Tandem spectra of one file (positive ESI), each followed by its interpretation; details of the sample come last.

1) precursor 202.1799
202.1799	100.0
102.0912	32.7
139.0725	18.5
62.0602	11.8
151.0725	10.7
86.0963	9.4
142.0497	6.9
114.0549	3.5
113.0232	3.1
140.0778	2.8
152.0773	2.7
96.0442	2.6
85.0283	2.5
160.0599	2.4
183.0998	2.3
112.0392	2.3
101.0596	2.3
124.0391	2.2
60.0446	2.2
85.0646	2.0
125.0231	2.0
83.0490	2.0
Ion formula C11H24NO2+; adduct and structure open. Observed at 0.4 min.
Fragment ions: m/z 60.0446 C2H6NO+ loss of C9H18O; m/z 62.0602 C2H8NO+ loss of C9H16O; m/z 83.0490 C5H7O+ loss of C6H17NO; m/z 85.0283 C4H5O2+ loss of C7H19N; m/z 85.0646 C5H9O+ loss of C6H15NO; m/z 86.0963 C5H12N+ loss of C6H12O2; m/z 101.0596 C5H9O2+ loss of C6H15N; m/z 102.0912 C5H12NO+ loss of C6H12O; m/z 202.1799 C11H24NO2+ (precursor)
Possible structures for C11H23NO2 [M+H]+ (probability): 4-Hydroxy-1-(2-hydroxyethyl)-2,2,6,6-tetramethylpiperidine, CC1(C)CC(O)CC(C)(C)N1CCO, p=0.20; something else, p=0.80

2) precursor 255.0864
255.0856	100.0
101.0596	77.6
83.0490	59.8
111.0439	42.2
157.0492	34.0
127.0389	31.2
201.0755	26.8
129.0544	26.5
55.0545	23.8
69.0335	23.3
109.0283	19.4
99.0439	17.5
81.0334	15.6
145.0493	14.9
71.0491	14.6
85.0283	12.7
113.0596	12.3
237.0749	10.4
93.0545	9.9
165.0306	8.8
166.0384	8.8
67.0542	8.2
Best ion formula, uncertain: C12H15O6+. Observed at 0.3 min.
Fragment ions: m/z 55.0545 C4H7+; m/z 67.0542 C5H7+ loss of C7H8O6; m/z 69.0335 C4H5O+ loss of C8H10O5; m/z 71.0491 C4H7O+ loss of C8H8O5; m/z 81.0334 C5H5O+ loss of C7H10O5; m/z 83.0490 C5H7O+ loss of C7H8O5; m/z 85.0283 C4H5O2+ loss of C8H10O4; m/z 93.0545 C3H9O3+ loss of C9H6O3; m/z 99.0439 C5H7O2+ loss of C7H8O4; m/z 101.0596 C5H9O2+ loss of C7H6O4; m/z 109.0283 C6H5O2+ loss of C6H10O4; m/z 111.0439 C6H7O2+ loss of C6H8O4; m/z 113.0596 C6H9O2+ loss of C6H6O4; m/z 127.0389 C6H7O3+ loss of C6H8O3; m/z 129.0544 C6H9O3+ loss of C6H6O3; m/z 145.0493 C6H9O4+ loss of C6H6O2; m/z 157.0492 C7H9O4+ loss of C5H6O2; m/z 201.0755 C9H13O5+ loss of C3H2O; m/z 237.0749 C12H13O5+ loss of H2O; m/z 255.0856 C12H15O6+ (precursor)

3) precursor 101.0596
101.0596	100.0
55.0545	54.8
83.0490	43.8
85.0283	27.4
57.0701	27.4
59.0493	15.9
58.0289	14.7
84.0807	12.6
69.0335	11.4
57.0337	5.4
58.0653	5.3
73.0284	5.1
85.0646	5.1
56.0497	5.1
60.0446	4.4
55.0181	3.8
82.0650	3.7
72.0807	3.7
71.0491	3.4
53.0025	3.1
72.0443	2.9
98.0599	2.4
Level 4: C5H9O2+. Possibly an in-source product of scan 2. Observed at 0.4 min.
Fragment ions: m/z 53.0025 C3HO+ loss of C2H8O; m/z 55.0181 C3H3O+ loss of C2H6O; m/z 55.0545 C4H7+ loss of CH2O2; m/z 57.0337 C3H5O+ loss of C2H4O; m/z 57.0701 C4H9+ loss of CO2; m/z 59.0493 C3H7O+ loss of C2H2O; m/z 69.0335 C4H5O+ loss of CH4O; m/z 71.0491 C4H7O+ loss of CH2O; m/z 73.0284 C3H5O2+ loss of C2H4; m/z 83.0490 C5H7O+ loss of H2O; m/z 85.0283 C4H5O2+ loss of CH4; m/z 101.0596 C5H9O2+ (precursor)

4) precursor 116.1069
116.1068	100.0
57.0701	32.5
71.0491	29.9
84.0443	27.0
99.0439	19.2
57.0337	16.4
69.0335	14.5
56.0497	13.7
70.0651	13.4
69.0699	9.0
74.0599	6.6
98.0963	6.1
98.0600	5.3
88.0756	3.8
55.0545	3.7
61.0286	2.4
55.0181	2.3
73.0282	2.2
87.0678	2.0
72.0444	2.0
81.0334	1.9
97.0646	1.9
Ion formula C6H14NO+; adduct and structure open. May be an in-source fragment. Observed at 0.4 min.
Fragment ions: m/z 55.0181 C3H3O+ loss of C3H11N; m/z 55.0545 C4H7+ loss of C2H7NO; m/z 56.0497 C3H6N+ loss of C3H8O; m/z 57.0337 C3H5O+ loss of C3H9N; m/z 57.0701 C4H9+ loss of C2H5NO; m/z 69.0699 C5H9+ loss of CH5NO; m/z 70.0651 C4H8N+ loss of C2H6O; m/z 71.0491 C4H7O+ loss of C2H7N; m/z 72.0444 C3H6NO+ loss of C3H8; m/z 74.0599 C3H8NO+ loss of C3H6; m/z 88.0756 C4H10NO+ loss of C2H4; m/z 98.0963 C6H12N+ loss of H2O; m/z 116.1068 C6H14NO+ (precursor)

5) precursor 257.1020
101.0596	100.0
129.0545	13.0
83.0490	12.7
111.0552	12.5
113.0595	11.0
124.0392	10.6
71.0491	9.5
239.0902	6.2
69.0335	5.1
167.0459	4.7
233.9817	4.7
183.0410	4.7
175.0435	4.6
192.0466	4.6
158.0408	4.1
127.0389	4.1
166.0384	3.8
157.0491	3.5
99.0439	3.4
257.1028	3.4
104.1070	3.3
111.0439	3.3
Ion formula C12H17O6+; adduct and structure open. Observed at 0.3 min.
Fragment ions: m/z 69.0335 C4H5O+ loss of C8H12O5; m/z 71.0491 C4H7O+ loss of C8H10O5; m/z 83.0490 C5H7O+ loss of C7H10O5; m/z 101.0596 C5H9O2+ loss of C7H8O4; m/z 113.0595 C6H9O2+ loss of C6H8O4; m/z 127.0389 C6H7O3+ loss of C6H10O3; m/z 129.0545 C6H9O3+ loss of C6H8O3; m/z 239.0902 C12H15O5+ loss of H2O; m/z 257.1028 C12H17O6+ (precursor)

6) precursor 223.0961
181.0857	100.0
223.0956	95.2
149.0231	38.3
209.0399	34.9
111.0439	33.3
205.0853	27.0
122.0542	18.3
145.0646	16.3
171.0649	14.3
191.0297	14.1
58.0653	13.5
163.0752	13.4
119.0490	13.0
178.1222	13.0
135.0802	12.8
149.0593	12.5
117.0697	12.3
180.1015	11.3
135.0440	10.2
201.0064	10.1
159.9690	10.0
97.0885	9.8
Ion formula C12H15O4+; adduct and structure open. Observed at 0.4 min.
Fragment ions: m/z 111.0439 C6H7O2+ loss of C6H8O2; m/z 117.0697 C9H9+ loss of C3H6O4; m/z 119.0490 C8H7O+ loss of C4H8O3; m/z 135.0440 C8H7O2+ loss of C4H8O2; m/z 135.0802 C9H11O+ loss of C3H4O3; m/z 145.0646 C10H9O+ loss of C2H6O3; m/z 149.0231 C8H5O3+ loss of C4H10O; m/z 149.0593 C9H9O2+ loss of C3H6O2; m/z 163.0752 C10H11O2+ loss of C2H4O2; m/z 171.0649 C8H11O4+ loss of C4H4; m/z 181.0857 C10H13O3+ loss of C2H2O; m/z 205.0853 C12H13O3+ loss of H2O; m/z 223.0956 C12H15O4+ (precursor)

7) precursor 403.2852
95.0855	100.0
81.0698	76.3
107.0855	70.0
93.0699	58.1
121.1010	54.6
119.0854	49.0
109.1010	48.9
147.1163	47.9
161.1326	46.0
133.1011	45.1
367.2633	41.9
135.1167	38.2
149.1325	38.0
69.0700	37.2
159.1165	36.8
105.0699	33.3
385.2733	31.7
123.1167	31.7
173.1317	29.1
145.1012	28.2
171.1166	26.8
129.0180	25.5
Ion formula C25H39O4+; adduct and structure open. Observed at 0.2 min.
Fragment ions: m/z 69.0700 C5H9+; m/z 81.0698 C6H9+; m/z 93.0699 C7H9+; m/z 95.0855 C7H11+; m/z 105.0699 C8H9+; m/z 107.0855 C8H11+; m/z 109.1010 C8H13+; m/z 119.0854 C9H11+; m/z 123.1167 C9H15+; m/z 129.0180 C5H5O4+; m/z 133.1011 C10H13+; m/z 135.1167 C10H15+; m/z 145.1012 C11H13+; m/z 147.1163 C11H15+; m/z 149.1325 C11H17+; m/z 159.1165 C12H15+; m/z 161.1326 C12H17+; m/z 171.1166 C13H15+; m/z 173.1317 C13H17+; m/z 367.2633 C25H35O2+ loss of 2 H2O; m/z 385.2733 C25H37O3+ loss of H2O
Possible structures for C25H38O4 [M+H]+ (probability): terpestacin, CC1=CCC2(C)C(=O)C(O)=C(C(C)CO)C2CC=C(C)C(O)CCC(C)=CCC1, p=0.49; something else, p=0.51

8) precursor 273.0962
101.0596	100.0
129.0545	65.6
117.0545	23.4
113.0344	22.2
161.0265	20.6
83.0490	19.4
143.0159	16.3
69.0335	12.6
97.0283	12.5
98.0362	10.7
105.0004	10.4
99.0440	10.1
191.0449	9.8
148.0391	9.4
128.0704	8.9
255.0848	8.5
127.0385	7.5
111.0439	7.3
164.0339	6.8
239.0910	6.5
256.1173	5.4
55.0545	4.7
Ion formula C12H17O7+; adduct and structure open. Observed at 0.5 min.
Fragment ions: m/z 55.0545 C4H7+; m/z 69.0335 C4H5O+; m/z 83.0490 C5H7O+ loss of C7H10O6; m/z 97.0283 C5H5O2+ loss of C7H12O5; m/z 99.0440 C5H7O2+ loss of C7H10O5; m/z 101.0596 C5H9O2+ loss of C7H8O5; m/z 111.0439 C6H7O2+ loss of C6H10O5; m/z 117.0545 C5H9O3+ loss of C7H8O4; m/z 127.0385 C6H7O3+ loss of C6H10O4; m/z 129.0545 C6H9O3+ loss of C6H8O4

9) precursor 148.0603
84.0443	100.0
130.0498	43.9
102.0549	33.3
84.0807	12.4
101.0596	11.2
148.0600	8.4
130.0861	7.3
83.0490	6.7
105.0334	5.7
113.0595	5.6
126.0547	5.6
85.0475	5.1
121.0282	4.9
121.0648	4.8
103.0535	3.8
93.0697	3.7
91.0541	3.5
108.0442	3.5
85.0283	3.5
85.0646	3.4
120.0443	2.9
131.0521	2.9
glutamic acid, NC(CCC(=O)O)C(=O)O; C5H9NO4, [M+H]+. No standard was run. Observed at 0.3 min.
Fragment ions: m/z 84.0443 C4H6NO+ loss of CH2O2 + H2O; m/z 102.0549 C4H8NO2+ loss of CH2O2; m/z 130.0498 C5H8NO3+ loss of H2O; m/z 148.0600 C5H10NO4+ (precursor)
Possible structures for C5H9NO4 [M+H]+ (probability): glutamic acid, NC(CCC(=O)O)C(=O)O, p=0.91; something else, p=0.09

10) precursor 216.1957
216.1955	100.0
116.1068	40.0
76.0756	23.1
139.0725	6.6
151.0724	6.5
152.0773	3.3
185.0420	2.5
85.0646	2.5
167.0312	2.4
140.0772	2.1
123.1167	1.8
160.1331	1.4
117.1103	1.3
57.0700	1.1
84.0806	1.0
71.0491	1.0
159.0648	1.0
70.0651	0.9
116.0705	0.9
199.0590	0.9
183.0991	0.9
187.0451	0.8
Likely formula C12H25NO2 ([M+H]+, ion C12H26NO2+). Observed at 0.3 min.
Fragment ions: m/z 76.0756 C3H10NO+ loss of C9H16O; m/z 85.0646 C5H9O+ loss of C7H17NO; m/z 116.1068 C6H14NO+ loss of C6H12O; m/z 123.1167 C9H15+ loss of C3H11NO2; m/z 216.1955 C12H26NO2+ (precursor)
Possible structures for C12H25NO2 [M+H]+ (probability): 1-(2-hydroxypropyl)-2,2,6,6-tetramethylpiperidin-4-ol, CC(O)CN1C(C)(C)CC(O)CC1(C)C, p=0.30; 1-(3-hydroxypropyl)-2,2,6,6-tetramethylpiperidin-4-ol, CC1(C)CC(O)CC(C)(C)N1CCCO (in silico), p=0.08; 1-(2-methoxyethyl)-2,2,6,6-tetramethylpiperidin-4-ol, COCCN1C(C)(C)CC(O)CC1(C)C, p=0.04; something else, p=0.58

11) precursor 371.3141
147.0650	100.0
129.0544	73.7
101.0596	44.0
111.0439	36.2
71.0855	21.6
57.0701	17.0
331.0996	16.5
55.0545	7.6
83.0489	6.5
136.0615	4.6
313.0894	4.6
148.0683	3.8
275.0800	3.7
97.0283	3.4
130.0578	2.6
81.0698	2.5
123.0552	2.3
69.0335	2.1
Formula C22H42O4, ion [M+H]+. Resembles Di(2-ethylhexyl) adipate (CCCCC(CC)COC(=O)CCCCC(=O)OCC(CC)CCCC) but not peak for peak; possibly an isomer. Class: Fatty Acyls. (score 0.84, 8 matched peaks). Observed at 0.4 min.
Fragment ions: m/z 55.0545 C4H7+; m/z 57.0701 C4H9+; m/z 71.0855 C5H11+; m/z 101.0596 C5H9O2+; m/z 111.0439 C6H7O2+; m/z 129.0544 C6H9O3+; m/z 147.0650 C6H11O4+

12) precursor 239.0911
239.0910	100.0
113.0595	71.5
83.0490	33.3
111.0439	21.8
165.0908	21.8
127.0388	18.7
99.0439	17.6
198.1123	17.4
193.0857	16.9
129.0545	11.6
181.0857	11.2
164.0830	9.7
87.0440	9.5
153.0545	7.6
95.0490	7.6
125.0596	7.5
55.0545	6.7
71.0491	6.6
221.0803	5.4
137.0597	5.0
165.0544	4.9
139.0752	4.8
Ion formula C12H15O5+; adduct and structure open. Observed at 0.6 min.
Fragment ions: m/z 55.0545 C4H7+ loss of C8H8O5; m/z 71.0491 C4H7O+ loss of C8H8O4; m/z 83.0490 C5H7O+ loss of C7H8O4; m/z 87.0440 C4H7O2+ loss of C8H8O3; m/z 95.0490 C6H7O+ loss of C6H8O4; m/z 99.0439 C5H7O2+ loss of C7H8O3; m/z 111.0439 C6H7O2+ loss of C6H8O3; m/z 113.0595 C6H9O2+ loss of C6H6O3; m/z 125.0596 C7H9O2+ loss of C5H6O3; m/z 127.0388 C6H7O3+ loss of C6H8O2; m/z 129.0545 C6H9O3+ loss of C6H6O2; m/z 137.0597 C8H9O2+ loss of C4H6O3; m/z 139.0752 C8H11O2+ loss of C4H4O3; m/z 153.0545 C8H9O3+ loss of C4H6O2; m/z 164.0830 C10H12O2+•; m/z 165.0544 C9H9O3+ loss of C3H6O2; m/z 165.0908 C10H13O2+ loss of C2H2O3; m/z 181.0857 C10H13O3+ loss of C2H2O2; m/z 193.0857 C11H13O3+ loss of CH2O2; m/z 221.0803 C12H13O4+ loss of H2O; m/z 239.0910 C12H15O5+ (precursor)

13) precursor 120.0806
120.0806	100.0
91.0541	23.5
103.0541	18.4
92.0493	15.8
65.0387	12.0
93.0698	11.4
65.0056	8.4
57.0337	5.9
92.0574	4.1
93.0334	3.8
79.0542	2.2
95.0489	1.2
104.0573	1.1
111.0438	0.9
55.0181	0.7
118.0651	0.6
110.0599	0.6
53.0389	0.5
Ion formula C8H10N+; adduct and structure open. Observed at 0.5 min.
Fragment ions: m/z 65.0387 C5H5+ loss of C3H5N; m/z 79.0542 C6H7+ loss of C2H3N; m/z 91.0541 C7H7+ loss of CH3N; m/z 92.0493 C6H6N+ loss of C2H4; m/z 93.0698 C7H9+ loss of HCN; m/z 103.0541 C8H7+ loss of NH3; m/z 120.0806 C8H10N+ (precursor)

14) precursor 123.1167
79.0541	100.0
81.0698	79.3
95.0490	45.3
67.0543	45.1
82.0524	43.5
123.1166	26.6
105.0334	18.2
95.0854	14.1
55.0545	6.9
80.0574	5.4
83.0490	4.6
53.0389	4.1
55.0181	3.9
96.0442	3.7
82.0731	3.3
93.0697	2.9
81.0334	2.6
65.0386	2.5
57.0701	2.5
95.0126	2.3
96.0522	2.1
Ion formula C9H15+; adduct and structure open. Observed at 0.2 min.
Fragment ions: m/z 53.0389 C4H5+ loss of C5H10; m/z 55.0545 C4H7+ loss of C5H8; m/z 67.0543 C5H7+ loss of C4H8; m/z 79.0541 C6H7+ loss of C3H8; m/z 81.0698 C6H9+ loss of C3H6; m/z 95.0854 C7H11+ loss of C2H4; m/z 123.1166 C9H15+ (precursor)

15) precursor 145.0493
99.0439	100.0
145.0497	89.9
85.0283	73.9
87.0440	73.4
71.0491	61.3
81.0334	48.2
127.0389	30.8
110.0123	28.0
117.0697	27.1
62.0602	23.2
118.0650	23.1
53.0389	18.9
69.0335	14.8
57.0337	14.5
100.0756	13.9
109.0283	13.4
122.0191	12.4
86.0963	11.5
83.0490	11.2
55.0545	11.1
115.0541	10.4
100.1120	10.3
Formula only (level 4): ion C6H9O4+; adduct uncertain. Observed at 0.5 min.
Fragment ions: m/z 53.0389 C4H5+ loss of C2H4O4; m/z 55.0545 C4H7+ loss of C2H2O4; m/z 57.0337 C3H5O+ loss of C3H4O3; m/z 69.0335 C4H5O+ loss of C2H4O3; m/z 71.0491 C4H7O+ loss of C2H2O3; m/z 81.0334 C5H5O+ loss of CH2O2 + H2O; m/z 83.0490 C5H7O+ loss of CH2O3; m/z 85.0283 C4H5O2+ loss of C2H4O2; m/z 87.0440 C4H7O2+ loss of C2H2O2; m/z 99.0439 C5H7O2+ loss of CH2O2; m/z 109.0283 C6H5O2+ loss of 2 H2O; m/z 127.0389 C6H7O3+ loss of H2O; m/z 145.0497 C6H9O4+ (precursor)

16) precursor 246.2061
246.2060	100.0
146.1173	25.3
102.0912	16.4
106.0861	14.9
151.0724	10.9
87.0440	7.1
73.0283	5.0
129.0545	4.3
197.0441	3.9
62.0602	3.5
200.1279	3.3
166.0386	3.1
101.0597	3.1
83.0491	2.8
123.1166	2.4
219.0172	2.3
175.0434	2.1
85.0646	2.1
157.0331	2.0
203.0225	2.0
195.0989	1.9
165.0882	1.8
Ion formula C13H28NO3+; adduct and structure open. Observed at 0.5 min.
Fragment ions: m/z 62.0602 C2H8NO+ loss of C11H20O2; m/z 73.0283 C3H5O2+ loss of C10H23NO; m/z 83.0491 C5H7O+ loss of C8H21NO2; m/z 85.0646 C5H9O+ loss of C8H19NO2; m/z 87.0440 C4H7O2+ loss of C9H21NO; m/z 101.0597 C5H9O2+ loss of C8H19NO; m/z 102.0912 C5H12NO+ loss of C8H16O2; m/z 106.0861 C4H12NO2+ loss of C9H16O; m/z 123.1166 C9H15+ loss of C4H13NO3; m/z 129.0545 C6H9O3+ loss of C7H19N; m/z 146.1173 C7H16NO2+ loss of C6H12O; m/z 246.2060 C13H28NO3+ (precursor)

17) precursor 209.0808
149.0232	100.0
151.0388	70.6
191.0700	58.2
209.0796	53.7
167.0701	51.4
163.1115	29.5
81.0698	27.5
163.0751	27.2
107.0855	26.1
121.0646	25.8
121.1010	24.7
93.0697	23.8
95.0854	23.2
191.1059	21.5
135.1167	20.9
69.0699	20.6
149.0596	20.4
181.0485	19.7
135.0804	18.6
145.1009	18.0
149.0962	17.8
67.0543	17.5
Precursor ion composition C11H13O4+; no structure assigned. Observed at 0.2 min.
Fragment ions: m/z 67.0543 C5H7+ loss of C6H6O4; m/z 69.0699 C5H9+ loss of C6H4O4; m/z 81.0698 C6H9+ loss of C5H4O4; m/z 93.0697 C7H9+ loss of C4H4O4; m/z 95.0854 C7H11+ loss of C4H2O4; m/z 107.0855 C8H11+ loss of C3H2O4; m/z 121.0646 C8H9O+ loss of C3H4O3; m/z 135.0804 C9H11O+ loss of C2H2O3; m/z 149.0232 C8H5O3+ loss of C3H8O; m/z 149.0596 C9H9O2+ loss of C2H4O2; m/z 151.0388 C8H7O3+ loss of C3H6O; m/z 163.0751 C10H11O2+ loss of CH2O2; m/z 167.0701 C9H11O3+ loss of C2H2O; m/z 181.0485 C9H9O4+ loss of C2H4; m/z 191.0700 C11H11O3+ loss of H2O; m/z 209.0796 C11H13O4+ (precursor)

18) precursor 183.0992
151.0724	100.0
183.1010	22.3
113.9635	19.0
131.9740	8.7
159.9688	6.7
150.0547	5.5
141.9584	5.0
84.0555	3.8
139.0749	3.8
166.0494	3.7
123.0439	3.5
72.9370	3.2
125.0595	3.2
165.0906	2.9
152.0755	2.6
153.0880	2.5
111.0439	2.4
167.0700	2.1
Ion formula C6H11N6O+; adduct and structure open. May be an in-source fragment. Observed at 0.4 min.

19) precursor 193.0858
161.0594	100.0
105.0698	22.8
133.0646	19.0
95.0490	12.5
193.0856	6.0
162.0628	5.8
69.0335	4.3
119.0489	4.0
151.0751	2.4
Ion formula C11H13O3+; adduct and structure open. May be an in-source fragment. Observed at 0.4 min.
Fragment ions: m/z 69.0335 C4H5O+ loss of C7H8O2; m/z 95.0490 C6H7O+ loss of C5H6O2; m/z 105.0698 C8H9+ loss of C3H4O3; m/z 119.0489 C8H7O+ loss of C3H6O2; m/z 133.0646 C9H9O+ loss of C2H4O2; m/z 161.0594 C10H9O2+ loss of CH4O; m/z 193.0856 C11H13O3+ (precursor)

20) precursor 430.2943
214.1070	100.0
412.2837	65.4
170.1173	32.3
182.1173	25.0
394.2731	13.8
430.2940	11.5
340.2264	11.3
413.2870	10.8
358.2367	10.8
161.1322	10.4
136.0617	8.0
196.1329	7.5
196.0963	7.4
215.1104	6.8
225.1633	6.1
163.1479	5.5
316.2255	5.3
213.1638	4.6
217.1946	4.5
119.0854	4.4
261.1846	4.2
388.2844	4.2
[M+H]+ of C26H39NO4; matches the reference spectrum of CCC(C)c1c(O)c(C(=O)C2C3C(C)CC(C)CC3C=CC2C2(C)OC2C)c(O)n1C. Observed at 0.5 min.
Fragment ions: m/z 119.0854 C9H11+; m/z 161.1322 C12H17+; m/z 163.1479 C12H19+; m/z 170.1173 C9H16NO2+ from *c1c(O)c(C(C)CC)n(C)c1O; m/z 182.1173 C10H16NO2+; m/z 196.0963 C10H14NO3+ from *C(=O)c1c(O)c(C(C)CC)n(C)c1O; m/z 196.1329 C11H18NO2+; m/z 213.1638 C16H21+; m/z 214.1070 C10H16NO4+; m/z 217.1946 C16H25+; m/z 225.1633 C17H21+; m/z 261.1846 C17H25O2+ from *C(=O)C1C2C(C)CC(C)CC2C=CC1C1(C)OC1C; m/z 340.2264 C22H30NO2+ loss of C4H10O2; m/z 358.2367 C22H32NO3+ from *C1C=CC2CC(C)CC(C)C2C1C(=O)c1c(O)c(C(C)CC)n(C)c1O; m/z 388.2844 C24H38NO3+ loss of C2H2O; m/z 394.2731 C26H36NO2+ loss of 2 H2O; m/z 412.2837 C26H38NO3+ loss of H2O; m/z 430.2940 C26H40NO4+ (precursor)

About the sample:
Species: Alternaria
MS platform: Q Exactive
This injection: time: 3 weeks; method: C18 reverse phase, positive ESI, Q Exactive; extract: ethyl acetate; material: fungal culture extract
Title: Chemical and Genetic Fungal Diversity
